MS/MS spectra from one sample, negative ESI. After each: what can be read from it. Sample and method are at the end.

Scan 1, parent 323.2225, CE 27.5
Vs (>50%): 291.1963 [C18H27O3- (CH4O lost)], 305.2110, 323.2223 [C19H31O4- precursor]
S (20-50%): 177.1284 [C12H17O- (C7H14O3 lost)]
M (5-20%): 59.0137 [C2H3O2-], 71.0501 [C4H7O-], 95.0504 [C6H7O-], 97.0658 [C6H9O-], 111.0453 [C6H7O2-], 121.1021 [C9H13-], 123.0817 [C8H11O-], 125.0977 [C8H13O- (C11H18O3 lost)], 137.0970 [C9H13O- (C10H18O3 lost)], 149.0968 [C10H13O- (C9H18O3 lost)], 171.1026 [C9H15O3- (C10H16O lost)], 185.1182 [C10H17O3- (C9H14O lost)], 209.1179 [C12H17O3- (C7H14O lost)], 233.1542 [C15H21O2- (C4H10O2 lost)], 265.1801, 273.1859 [C18H25O2- (CH6O2 lost)], 305.1752
W (<5%): 57.0344 [C3H5O-], 69.0344 [C4H5O-], 83.0501 [C5H7O-], 93.0344 [C6H5O-], 111.0814 [C7H11O-], 151.1125 [C10H15O- (C9H16O3 lost)], 197.1183 [C11H17O3- (C8H14O lost)], 207.1026 [C12H15O3- (C7H16O lost)], 217.1597 [C15H21O- (C4H10O3 lost)], 235.1705 [C15H23O2- (C4H8O2 lost)], 292.2006, 306.2139
Composition C19H31O4-; not identified further. Class: Fatty Acyls. Confidence 1.00.

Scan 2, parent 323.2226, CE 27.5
Vs (>50%): 291.1966 [C18H27O3- (CH4O lost)], 323.2224 [C19H31O4- precursor]
S (20-50%): 71.0502 [C4H7O-]
M (5-20%): 59.0137 [C2H3O2-], 97.0657 [C6H9O-], 125.0972 [C8H13O- (C11H18O3 lost)], 171.1026 [C9H15O3- (C10H16O lost)], 235.1699 [C15H23O2- (C4H8O2 lost)], 265.1809 [C16H25O3- (C3H6O lost)], 273.1863 [C18H25O2- (CH6O2 lost)], 292.1999, 305.2123 [C19H29O3- (H2O lost)]
W (<5%): 107.0502 [C7H7O-], 177.1283 [C12H17O- (C7H14O3 lost)], 219.1382, 305.1756
Formula only (level 4): ion C19H31O4-; adduct uncertain.

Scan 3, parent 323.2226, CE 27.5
Vs (>50%): 291.1967 [C18H27O3- (CH4O lost)]
M (5-20%): 165.1284 [C11H17O- (C8H14O3 lost)], 247.2065 [C17H27O- (C2H4O3 lost)], 273.1855 [C18H25O2- (CH6O2 lost)], 292.2001
Composition C19H31O4-; not identified further. Confidence 1.00.

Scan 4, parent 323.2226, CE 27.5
Vs (>50%): 291.1966 [C18H27O3- (CH4O lost)], 323.2226 [C19H31O4- precursor]
S (20-50%): 247.2064 [C17H27O- (C2H4O3 lost)]
M (5-20%): 292.2009
W (<5%): 97.0657 [C6H9O-]
Composition C19H31O4-; not identified further. Confidence 1.00.

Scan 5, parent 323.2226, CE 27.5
Vs (>50%): 291.1964 [C18H27O3- (CH4O lost)], 295.2277 [C18H31O3- (CO lost)], 323.2226 [C19H31O4- precursor]
M (5-20%): 165.1284 [C11H17O- (C8H14O3 lost)], 195.1385 [C12H19O2- (C7H12O2 lost)], 273.1856 [C18H25O2- (CH6O2 lost)], 277.2177 [C18H29O2- (CH2O2 lost)], 292.1999, 296.2313, 308.1982
W (<5%): 57.0345 [C3H5O-], 59.0138 [C2H3O2-], 96.9601, 247.2066 [C17H27O- (C2H4O3 lost)], 265.1476
Composition C19H31O4-; not identified further. Confidence 1.00.

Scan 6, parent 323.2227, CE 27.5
Vs (>50%): 305.2121 [C19H29O3- (H2O lost)]
S (20-50%): 323.2225 [C19H31O4- precursor]
M (5-20%): 306.2158
W (<5%): 261.2224 [C18H29O- (CH2O3 lost)]
Composition C19H31O4-; not identified further. Confidence 1.00.

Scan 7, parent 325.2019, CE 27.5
Vs (>50%): 209.1182 [C12H17O3- (C6H12O2 lost)], 307.1914 [C18H27O4- (H2O lost)], 325.2020 [C18H29O5- precursor]
S (20-50%): 185.1183 [C10H17O3- (C8H12O2 lost)]
M (5-20%): 71.0138 [C3H3O2-], 83.0502 [C5H7O-], 97.0657 [C6H9O-], 125.0973 [C8H13O-], 127.0766 [C7H11O2- (C11H18O3 lost)], 153.0920 [C9H13O2- (C9H16O3 lost)], 155.1079 [C9H15O2- (C9H14O3 lost)], 163.1129 [C11H15O- (C7H14O4 lost)], 171.1026 [C9H15O3- (C9H14O2 lost)], 197.1184 [C11H17O3- (C7H12O2 lost)], 210.1215, 237.1493 [C14H21O3- (C4H8O2 lost)], 238.1214, 289.1808 [C18H25O3- (2 H2O lost)], 308.1947
W (<5%): 99.0815 [C6H11O-], 139.0767 [C8H11O2- (C10H18O3 lost)], 256.1307
C18H29O5-; most likely C18H30O5 as [M-H]-. No structure assigned. Confidence 0.99.

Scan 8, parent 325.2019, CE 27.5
Vs (>50%): 227.1288 [C12H19O4- (C6H10O lost)]
S (20-50%): 199.1340 [C11H19O3- (C7H10O2 lost)]
M (5-20%): 151.1128 [C10H15O- (C8H14O4 lost)], 153.1291 [C10H17O- (C8H12O4 lost)], 197.1185 [C11H17O3- (C7H12O2 lost)], 209.1193 [C12H17O3- (C6H12O2 lost)], 215.1293 [C11H19O4- (C7H10O lost)], 228.1323, 229.1443 [C12H21O4- (C6H8O lost)], 307.1916 [C18H27O4- (H2O lost)], 325.2024 [C18H29O5- precursor]
W (<5%): 58.0059, 127.0767 [C7H11O2- (C11H18O3 lost)]
C18H29O5-; most likely C18H30O5 as [M-H]-. No structure assigned. Class: Fatty Acyls. Confidence 0.99.

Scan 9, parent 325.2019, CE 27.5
Vs (>50%): 293.1758 [C17H25O4- (CH4O lost)], 325.2021 [C18H29O5- precursor]
S (20-50%): 249.1859 [C16H25O2- (C2H4O3 lost)], 275.1650 [C17H23O3- (CH6O2 lost)]
M (5-20%): 121.0294 [C7H5O2-], 122.0375, 167.1439 [C11H19O- (C7H10O4 lost)], 241.0873, 281.2128 [C17H29O3- (CO2 lost)], 294.1792, 307.1916 [C18H27O4- (H2O lost)]
W (<5%): 136.0527, 193.1598 [C13H21O- (C5H8O4 lost)], 207.1746
C18H29O5-; most likely C18H30O5 as [M-H]-. No structure assigned. Confidence 0.98.
Candidates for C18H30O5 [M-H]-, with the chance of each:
  11-(2-methoxy-3,4-dimethyl-5-oxofuran-2-yl)undecanoic acid, COC1(CCCCCCCCCCC(=O)O)OC(=O)C(C)=C1C: 0.19
  COC(=O)CCCCCCCCCCC1(O)OC(=O)C(C)=C1C: 0.05
  CCC=C(C)C=CCCCC1(OC)CC(C)C(CC(=O)O)OO1: 0.03
  not listed: 0.73

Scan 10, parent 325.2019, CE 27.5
Vs (>50%): 227.1288 [C12H19O4- (C6H10O lost)], 229.1442 [C12H21O4- (C6H8O lost)]
S (20-50%): 151.1130 [C10H15O- (C8H14O4 lost)], 197.1182 [C11H17O3- (C7H12O2 lost)], 199.1338 [C11H19O3- (C7H10O2 lost)], 215.1287 [C11H19O4- (C7H10O lost)], 307.1912 [C18H27O4- (H2O lost)], 325.2021 [C18H29O5- precursor]
M (5-20%): 97.0658 [C6H9O-], 113.0607 [C6H9O2-], 115.0764 [C6H11O2-], 125.0970 [C8H13O-], 127.0767 [C7H11O2- (C11H18O3 lost)], 153.1283 [C10H17O- (C8H12O4 lost)], 171.1022 [C9H15O3- (C9H14O2 lost)], 181.1231 [C11H17O2- (C7H12O3 lost)], 209.1185 [C12H17O3- (C6H12O2 lost)], 225.1492 [C13H21O3- (C5H8O2 lost)], 228.1323, 237.1485, 289.1808 [C18H25O3- (2 H2O lost)], 297.2066 [C17H29O4- (CO lost)]
W (<5%): 57.0343 [C3H5O-], 58.0060, 95.0503 [C6H7O-]
C18H29O5-; most likely C18H30O5 as [M-H]-. No structure assigned. Class: Fatty Acyls. Confidence 0.99.

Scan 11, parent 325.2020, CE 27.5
Vs (>50%): 325.2021 [C18H29O5- precursor]
S (20-50%): 71.0502 [C4H7O-], 123.0817 [C8H11O-], 171.1028 [C9H15O3- (C9H14O2 lost)]
M (5-20%): 65.0396 [C5H5-], 69.0347 [C4H5O-], 83.0503 [C5H7O-], 97.0659 [C6H9O-], 106.0426 [C7H6O-•], 121.0660 [C8H9O-], 125.0973 [C8H13O-], 135.0817 [C9H11O- (C9H18O4 lost)], 141.0925 [C8H13O2- (C10H16O3 lost)], 183.1027 [C10H15O3- (C8H14O2 lost)], 185.1185 [C10H17O3- (C8H12O2 lost)], 197.1180 [C11H17O3- (C7H12O2 lost)], 201.1132 [C10H17O4- (C8H12O lost)], 209.1185 [C12H17O3- (C6H12O2 lost)], 235.1339 [C14H19O3- (C4H10O2 lost)], 289.1821 [C18H25O3- (2 H2O lost)], 307.1908
W (<5%): 55.0188 [C3H3O-], 57.0345 [C3H5O-], 59.0138 [C2H3O2-], 81.0346 [C5H5O-], 93.0349 [C6H5O-], 95.0503 [C6H7O-], 105.0711 [C8H9-], 109.0659 [C7H9O-], 127.1127 [C8H15O- (C10H14O4 lost)], 137.0969 [C9H13O- (C9H16O4 lost)], 153.0924 [C9H13O2- (C9H16O3 lost)], 164.0838, 211.1336 [C12H19O3- (C6H10O2 lost)], 223.1342 [C13H19O3- (C5H10O2 lost)], 249.1511
C18H29O5-; most likely C18H30O5 as [M-H]-. No structure assigned. Confidence 0.99.

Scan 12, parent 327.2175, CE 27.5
Vs (>50%): 327.2177 [C18H31O5- precursor]
S (20-50%): 211.1339 [C12H19O3- (C6H12O2 lost)], 229.1442 [C12H21O4- (C6H10O lost)]
M (5-20%): 85.0295 [C4H5O2-], 97.0659 [C6H9O-], 171.1028 [C9H15O3- (C9H16O2 lost)], 183.1389 [C11H19O2- (C7H12O3 lost)], 221.1180, 291.1969 [C18H27O3- (2 H2O lost)]
W (<5%): 57.0344, 125.0972 [C8H13O-], 127.1130 [C8H15O-], 137.0968 [C9H13O- (C9H18O4 lost)], 167.1443 [C11H19O- (C7H12O4 lost)], 177.1285 [C12H17O- (C6H14O4 lost)], 185.1180 [C10H17O3- (C8H14O2 lost)], 193.1236 [C12H17O2- (C6H14O3 lost)], 209.1186 [C12H17O3- (C6H14O2 lost)], 212.1374, 230.1466, 239.1290 [C13H19O4- (C5H12O lost)]
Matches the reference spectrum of FA 18:2;O3: C18H32O5, ion [M-H]-. Belongs to fatty acid. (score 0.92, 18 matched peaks).

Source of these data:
Source given for the study: Rostellularia procumbens
Instrument: Q Exactive
Project: Reference metabolome of Rostellularia procumbens, several tissues, redundant spectra removed
